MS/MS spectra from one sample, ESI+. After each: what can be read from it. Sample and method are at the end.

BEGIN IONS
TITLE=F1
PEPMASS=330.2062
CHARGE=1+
287.200 18 C19H27O2+
271.242 11
271.205 17 C19H27O+
271.169 18 C18H23O2+
269.190 23 C19H25O+
255.210 12 C19H27+
241.195 16 C18H25+
226.167 21
225.164 100 C17H21+
203.106 16
203.070 31 C12H11O3+
197.132 13 C15H17+
183.117 13 C14H15+
173.132 17
169.101 37 C13H13+
159.117 13
147.117 16
145.101 17
133.101 17
131.086 32
121.101 24
119.086 14 C9H11+
109.101 23 C8H13+
107.086 26 C8H11+
105.070 14 C8H9+
95.086 23 C7H11+
81.070 19 C6H9+
60.045 26
END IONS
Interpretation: Ion formula C20H28NO3+; adduct and structure open. (p = 0.99). Retention time: 6.9 min.

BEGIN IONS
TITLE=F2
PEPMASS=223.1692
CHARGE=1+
223.169 100 C14H23O2+ (precursor)
205.159 37 C14H21O+
187.148 10 C14H19+
183.117 8
178.167 15
177.164 84 C13H21+
169.101 20
165.127 24 C11H17O+
163.148 8 C12H19+
153.127 9 C10H17O+
149.096 9 C10H13O+
147.117 37
145.101 16
137.133 26 C10H17+
135.117 12
131.086 11
121.101 58
119.086 9 C9H11+
109.101 20 C8H13+
107.086 41 C8H11+
105.070 16 C8H9+
95.086 58 C7H11+
93.070 21 C7H9+
83.086 14 C6H11+
81.070 51 C6H9+
71.050 27 C4H7O+
69.070 49 C5H9+
55.055 8 C4H7+
END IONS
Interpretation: Ion formula C14H23O2+; adduct and structure open. (p = 1.00). Retention time: 6.9 min.

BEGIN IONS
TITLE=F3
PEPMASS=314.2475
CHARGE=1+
314.248 22 C21H32NO+ (precursor)
271.205 39 C19H27O+
269.190 34 C19H25O+
256.214 20
255.210 100 C19H27+
253.195 19 C19H25+
218.154 28 C14H20NO+
199.148 68 C15H19+
197.132 17 C15H17+
187.148 16 C14H19+
185.132 26
173.132 77
171.117 16
159.117 31
157.101 17
147.117 55
145.101 20
143.085 24 C11H11+
133.101 37
131.086 29
121.101 23
119.086 21 C9H11+
109.101 31 C8H13+
107.086 22 C8H11+
105.070 17 C8H9+
95.086 28 C7H11+
81.070 24 C6H9+
60.045 17 C2H6NO+
END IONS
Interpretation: Ion formula C21H32NO+; adduct and structure open. (p = 0.96). Retention time: 6.9 min.

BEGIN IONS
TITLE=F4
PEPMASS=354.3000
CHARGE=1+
299.200 37
297.184 6
277.217 4
268.170 4
251.179 10
151.112 4
147.117 4
145.101 12
135.117 4
133.101 4
131.086 4
121.101 6
119.086 5 C9H11+
109.101 5 C8H13+
107.086 8 C8H11+
105.070 3
99.081 4 C6H11O+
95.086 9 C7H11+
93.070 6 C7H9+
83.086 4 C6H11+
81.070 9 C6H9+
75.100 5
74.097 100
69.071 4 C5H9+
67.055 4
60.045 12
58.066 4
57.071 12 C4H9+
END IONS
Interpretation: Ion formula C21H40NO3+; adduct and structure open. (p = 0.99). Retention time: 6.9 min.

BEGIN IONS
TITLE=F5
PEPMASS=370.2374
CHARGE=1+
370.237 17 C23H32NO3+ (precursor)
331.246 5
330.242 26
329.230 25
328.227 100 C21H30NO2+
313.215 7
311.200 5 C21H27O2+
268.206 11 C19H26N+
254.198 3
253.195 16 C19H25+
251.179 6 C19H23+
213.163 3
197.132 3
195.117 3
171.117 5
169.101 3
157.101 3
146.095 3
145.101 12
143.085 7 C11H11+
133.101 3
131.086 4
129.070 3
121.101 6
109.101 5 C8H13+
107.086 3
95.086 3
60.045 4 C2H6NO+
END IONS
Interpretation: Ion formula C23H32NO3+; adduct and structure open. (p = 0.96). Retention time: 6.9 min.

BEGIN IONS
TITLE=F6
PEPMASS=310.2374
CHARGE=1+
268.206 6
253.195 23
251.220 18
251.179 13
250.216 100 C16H28NO+
238.172 3
233.190 8 C16H25O+
215.179 5 C16H23+
211.148 6 C16H19+
210.136 4
209.132 21
197.132 7 C15H17+
192.183 7
191.179 48 C14H23+
183.117 4
173.133 4
171.117 5
159.117 4
155.085 3
137.132 8 C10H17+
135.117 5
123.117 5
121.101 7
109.101 12 C8H13+
107.086 5 C8H11+
95.086 12 C7H11+
81.070 7 C6H9+
60.045 64 C2H6NO+
END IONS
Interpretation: Ion formula C18H32NO3+; adduct and structure open. (p = 0.97). Retention time: 7.0 min.

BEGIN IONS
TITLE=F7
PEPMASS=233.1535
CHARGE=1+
233.153 100 C15H21O2+ (precursor)
217.159 2
199.148 2
192.110 6
191.107 47 C12H15O2+
189.164 2
179.106 2 C11H15O2+
175.148 5 C13H19+
175.112 2
173.133 2
173.096 4 C12H13O+
163.075 10 C10H11O2+
159.117 3
147.117 2
145.101 2
135.117 2
133.101 3
123.117 3
121.101 4
121.029 5 C7H5O2+
119.086 4 C9H11+
109.101 2 C8H13+
107.086 4 C8H11+
105.070 3 C8H9+
95.086 5 C7H11+
93.070 5 C7H9+
81.070 5 C6H9+
69.070 3 C5H9+
END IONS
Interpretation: Ion formula C15H21O2+; adduct and structure open. (p = 1.00). Retention time: 7.0 min.

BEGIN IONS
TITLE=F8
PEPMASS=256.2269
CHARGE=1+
241.159 19
231.174 64
213.163 10
199.147 10
199.112 16
197.133 10
185.133 10
179.180 10 C13H23+
173.132 15
173.096 24
171.117 23
161.096 19
157.101 13
149.096 14
143.086 16
135.080 17 C9H11O+
133.101 10
131.086 12
123.117 82
109.102 70 C8H13+
97.102 28 C7H13+
95.086 55 C7H11+
83.086 24 C6H11+
81.070 41 C6H9+
69.071 20 C5H9+
67.055 11 C5H7+
60.045 100
55.055 10 C4H7+
END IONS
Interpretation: Ion formula C15H30NO2+; adduct and structure open. (p = 0.91). Retention time: 7.0 min.

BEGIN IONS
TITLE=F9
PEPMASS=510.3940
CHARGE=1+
420.334 39
419.330 100 C30H43O+
356.258 24 C23H34NO2+
297.221 33 C21H29O+
267.210 18 C20H27+
213.164 20 C16H21+
204.138 18 C13H18NO+
193.159 23 C13H21O+
185.132 25
177.164 36 C13H21+
175.148 18 C13H19+
173.132 24
171.117 20
161.132 52
159.117 26
147.117 25
145.101 27
135.117 32
133.101 32
123.117 30
121.101 43
119.086 27 C9H11+
109.101 40 C8H13+
107.086 37 C8H11+
95.086 43 C7H11+
81.070 24 C6H9+
74.097 25 C4H12N+
60.045 23 C2H6NO+
END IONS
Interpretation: Ion formula C33H52NO3+; adduct and structure open. This ion alone may not settle the call. (p = 0.91). Retention time: 7.0 min.

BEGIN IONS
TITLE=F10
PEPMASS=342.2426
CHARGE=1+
342.243 100 C22H32NO2+ (precursor)
285.222 68 C20H29O+
283.206 25 C20H27O+
283.169 38 C19H23O2+
267.211 26 C20H27+
223.148 48 C17H19+
213.091 25 C14H13O2+
197.133 71 C15H17+
181.101 36 C14H13+
171.117 28
161.096 79 C11H13O+
159.117 29
157.101 25
147.117 39
147.081 26 C10H11O+
145.101 36
133.101 53
131.086 35
123.117 27
121.101 27
119.086 26 C9H11+
109.101 50 C8H13+
107.086 32 C8H11+
105.070 25 C8H9+
95.086 47 C7H11+
93.070 30 C7H9+
81.070 40 C6H9+
60.045 41 C2H6NO+
END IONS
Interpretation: Ion formula C22H32NO2+; adduct and structure open. (p = 0.96). Retention time: 7.1 min.

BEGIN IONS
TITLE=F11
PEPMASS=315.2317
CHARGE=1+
315.234 17 C21H31O2+ (precursor)
271.205 21 C19H27O+
269.189 17 C19H25O+
256.214 32
255.210 100 C19H27+
207.138 13 C13H19O2+
199.148 56 C15H19+
185.133 16
173.132 29
171.117 18
161.133 14
159.117 35
157.101 18
147.117 81
145.101 25
143.085 17 C11H11+
133.101 42
131.086 24
123.117 20
121.101 30
119.086 20 C9H11+
109.101 37 C8H13+
107.086 24 C8H11+
105.070 19 C8H9+
95.086 25 C7H11+
93.070 15 C7H9+
81.070 22 C6H9+
69.070 13 C5H9+
END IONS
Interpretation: Ion formula C21H31O2+; adduct and structure open. (p = 1.00). Retention time: 7.1 min.

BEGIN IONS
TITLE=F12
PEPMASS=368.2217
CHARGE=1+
368.221 100 C23H30NO3+ (precursor)
351.214 7
350.211 25 C23H28NO2+
327.214 11
326.211 40 C21H28NO2+
309.205 4
308.200 14 C21H26NO+
294.185 3 C20H24NO+
290.190 3 C21H24N+
267.195 3
266.190 14 C19H24N+
264.174 7 C19H22N+
253.195 6 C19H25+
230.154 3 C15H20NO+
211.148 6 C16H19+
188.107 9 C12H14NO+
171.117 5
160.112 3 C11H14N+
155.085 2 C12H11+
146.096 8 C10H12N+
133.101 3
109.102 3 C8H13+
107.086 12 C8H11+
95.086 3 C7H11+
81.070 3 C6H9+
74.097 23 C4H12N+
60.045 5 C2H6NO+
57.071 2 C4H9+
END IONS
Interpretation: Ion formula C23H30NO3+; adduct and structure open. (p = 1.00). Retention time: 7.1 min.

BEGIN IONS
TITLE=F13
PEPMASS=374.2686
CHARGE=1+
316.233 21
315.231 59 C21H31O2+
271.205 19
256.214 24
255.210 100 C19H27+
213.163 6 C16H21+
208.141 7
207.138 37 C13H19O2+
199.148 30 C15H19+
189.127 13
185.132 8
173.132 27
159.117 14
149.096 41
147.117 52
147.080 12
145.101 7
135.117 6
133.101 24
131.086 9
123.117 9
121.101 10
109.101 27 C8H13+
107.086 7 C8H11+
105.070 7 C8H9+
95.086 8 C7H11+
74.097 8
60.045 29
END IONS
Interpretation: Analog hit: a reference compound | C=CC1(C)C=C2C(O)CC3C(C)(C(=O)O)CCCC3(C)C2CC1 | [M+CH3CN+H]+ | delta +14.0157 | +CH2. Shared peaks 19, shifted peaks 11. Ion C23H36NO3+, neutral C21H32O3. Treat the relationship as a lead only. Retention time: 7.1 min.

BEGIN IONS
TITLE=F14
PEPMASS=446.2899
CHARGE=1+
446.289 27 C26H40NO5+ (precursor)
387.253 16 C24H35O4+
270.229 27
269.226 100 C20H29+
213.164 27 C16H21+
199.148 12 C15H19+
187.148 15 C14H19+
185.133 12
173.132 43
171.117 10
161.132 36
159.117 21
151.061 59
147.117 19
145.101 11
135.117 9
133.101 15
131.086 13
123.117 16
121.101 13
119.086 10 C9H11+
109.101 16 C8H13+
107.086 10 C8H11+
105.070 10 C8H9+
95.086 18 C7H11+
81.070 14 C6H9+
74.097 55 C4H12N+
60.045 23 C2H6NO+
END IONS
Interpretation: Ion formula C26H40NO5+; adduct and structure open. (p = 0.98). Retention time: 7.2 min.

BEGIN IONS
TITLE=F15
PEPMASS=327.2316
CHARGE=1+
271.206 31 C19H27O+
269.226 16 C20H29+
269.190 45 C19H25O+
267.211 32 C20H27+
211.148 28 C16H19+
201.164 16 C15H21+
197.133 25 C15H17+
185.132 23
183.117 21 C14H15+
175.112 16 C12H15O+
171.117 22
161.096 51 C11H13O+
159.117 35
157.101 17
147.117 16
147.080 100 C10H11O+
145.101 17
143.085 23 C11H11+
133.101 18
129.070 27 C10H9+
125.133 18 C9H17+
121.101 16
109.101 33 C8H13+
95.086 22 C7H11+
81.070 44 C6H9+
74.097 32
69.070 28 C5H9+
60.045 24
END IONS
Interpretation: Ion formula C22H31O2+; adduct and structure open. (p = 0.92). Retention time: 7.2 min.

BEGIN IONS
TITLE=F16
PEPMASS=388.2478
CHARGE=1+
330.212 4
329.210 16
270.193 4
269.225 7
269.189 16
213.163 3
199.112 2
188.115 2
187.112 15 C13H15O+
173.132 3
173.096 4
161.132 5
161.096 3
159.117 3
148.084 12
147.116 4
147.080 100 C10H11O+
135.117 4
133.101 5
123.117 3
121.101 3
119.086 2
109.101 6 C8H13+
107.086 3
95.086 4 C7H11+
81.070 3
74.097 5
60.045 5
END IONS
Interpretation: Ion formula C23H34NO4+; adduct and structure open. (p = 0.97). Retention time: 7.2 min.
Chance of each structure for C23H30O4 [M+NH4]+: C=C(C)c1cc2c(cc1OC(C)=O)C1(C)CCCC(C)(C(=O)OC)C1CC2 (in silico) (5%); CC(=O)Oc1cc(C)c2c(c1)CCC1C2CCC2(C)C(OC(C)=O)CCC12 (4%); CC(=O)Oc1ccc2c(c1)CC(C)C1C2CCC2(C)C(OC(C)=O)CCC12 (3%); something else (88%)

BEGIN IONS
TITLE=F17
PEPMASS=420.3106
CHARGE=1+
347.222 4
315.195 9
288.203 4
287.200 19 C19H27O2+
175.148 2
173.132 3
163.148 3
161.132 3
159.117 3
149.132 3
147.117 4
145.101 4
135.117 5
133.101 4
121.101 7
119.086 3
109.101 12 C8H13+
107.086 4 C8H11+
105.070 3
98.060 3
95.086 6 C7H11+
93.070 5 C7H9+
81.070 7 C6H9+
75.100 5
74.097 100
69.070 3
60.045 6
57.071 11 C4H9+
END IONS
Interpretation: Ion formula C25H42NO4+; adduct and structure open. (p = 0.99). Retention time: 7.3 min.

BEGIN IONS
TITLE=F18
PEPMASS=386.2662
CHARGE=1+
386.266 100 C22H37NNaO3+ (precursor)
368.256 5 C22H35NNaO2+
329.211 5
329.174 2
269.226 5 C20H29+
269.190 4 C19H25O+
213.164 2 C16H21+
187.112 4 C13H15O+
173.132 2
161.132 3
159.117 3
148.084 2
147.117 3
147.080 23 C10H11O+
145.101 2
135.117 3
133.101 3
123.117 3
121.101 3
119.086 2 C9H11+
109.101 4 C8H13+
107.086 3 C8H11+
105.070 2 C8H9+
95.086 4 C7H11+
93.070 2 C7H9+
81.070 3 C6H9+
74.097 8 C4H12N+
60.045 5 C2H6NO+
END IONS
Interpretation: Ion formula C22H37NNaO3+; adduct and structure open. This ion alone may not settle the call. (p = 0.98). Retention time: 7.3 min.

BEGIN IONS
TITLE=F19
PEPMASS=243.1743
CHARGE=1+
243.174 26 C17H23O+ (precursor)
201.127 7 C14H17O+
188.115 4
187.148 5 C14H19+
187.112 29 C13H15O+
174.099 4
173.096 25 C12H13O+
161.096 21 C11H13O+
160.084 13
159.115 5
159.080 100 C11H11O+
148.084 10
147.080 81 C10H11O+
145.065 15 C10H9O+
133.101 4
133.065 22 C9H9O+
131.086 6
119.086 5 C9H11+
109.101 7 C8H13+
107.049 5 C7H7O+
105.070 4 C8H9+
97.102 14 C7H13+
95.086 6 C7H11+
83.086 10 C6H11+
81.070 5 C6H9+
69.070 20 C5H9+
57.071 6 C4H9+
55.055 11 C4H7+
END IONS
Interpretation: Ion formula C17H23O+; adduct and structure open. (p = 1.00). Retention time: 7.3 min.

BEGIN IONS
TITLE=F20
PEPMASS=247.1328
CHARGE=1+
247.133 8 C15H19O3+ (precursor)
229.122 3
220.142 4
219.138 28 C14H19O2+
206.089 13
205.086 100 C12H13O3+
201.163 7
201.128 6 C14H17O+
177.091 6 C11H13O2+
173.132 3
169.086 15 C9H13O3+
163.075 6 C10H11O2+
159.117 5
159.080 6 C11H11O+
151.075 8 C9H11O2+
149.096 3
145.101 3
133.101 3
131.086 3
123.081 3
119.086 3
105.070 3
97.065 4 C6H9O+
95.086 5 C7H11+
93.070 3
83.086 3
81.070 3
69.070 3
END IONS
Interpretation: Ion formula C15H19O3+; adduct and structure open. (p = 0.99). Retention time: 7.3 min.

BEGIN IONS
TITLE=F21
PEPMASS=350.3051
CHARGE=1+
350.301 12
274.261 14
273.257 58 C20H33+
217.195 11 C16H25+
203.179 13 C15H23+
191.179 11 C14H23+
177.164 46 C13H21+
175.148 22 C13H19+
164.151 12
163.148 77 C12H19+
150.136 13
149.132 100
147.117 10
137.132 15 C10H17+
135.117 26
123.117 43
121.101 28
111.117 14 C8H15+
109.101 54 C8H13+
107.086 28 C8H11+
97.102 10 C7H13+
95.086 55 C7H11+
93.070 16 C7H9+
83.086 11 C6H11+
81.070 38 C6H9+
74.097 34
69.070 21 C5H9+
60.045 11
END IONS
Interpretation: Ion formula C22H40NO2+; adduct and structure open. Class: Prenol lipids. (p = 1.00). Retention time: 7.4 min.

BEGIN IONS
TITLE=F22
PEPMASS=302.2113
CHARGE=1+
243.210 63 C18H27+
243.174 37 C17H23O+
227.143 26 C16H19O+
225.127 37 C16H17O+
187.112 32 C13H15O+
185.096 39 C13H13O+
173.132 26
173.096 23 C12H13O+
161.132 23
161.096 22 C11H13O+
159.080 90 C11H11O+
149.096 24 C10H13O+
147.117 28
147.080 100 C10H11O+
135.117 22
133.101 26
133.065 22 C9H9O+
123.117 23
121.101 40
119.086 26 C9H11+
109.101 37 C8H13+
107.086 44 C8H11+
105.070 23 C8H9+
95.086 46 C7H11+
85.065 94 C5H9O+
81.070 39 C6H9+
69.071 28 C5H9+
60.045 37
END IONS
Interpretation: Ion formula C19H28NO2+; adduct and structure open. (p = 1.00). Retention time: 7.4 min.

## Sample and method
Source given for the study: environmental samples
MS platform: Q Exactive HF
Preparation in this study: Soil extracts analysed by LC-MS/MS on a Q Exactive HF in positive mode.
Setting: forest
Method: positive mode LC-MS/MS, Q Exactive HF
Material: forest soil
Title: Tuebingen Forest Soil Meta-Metabolome
Keywords: Soil, Meta-Metabolome
MassIVE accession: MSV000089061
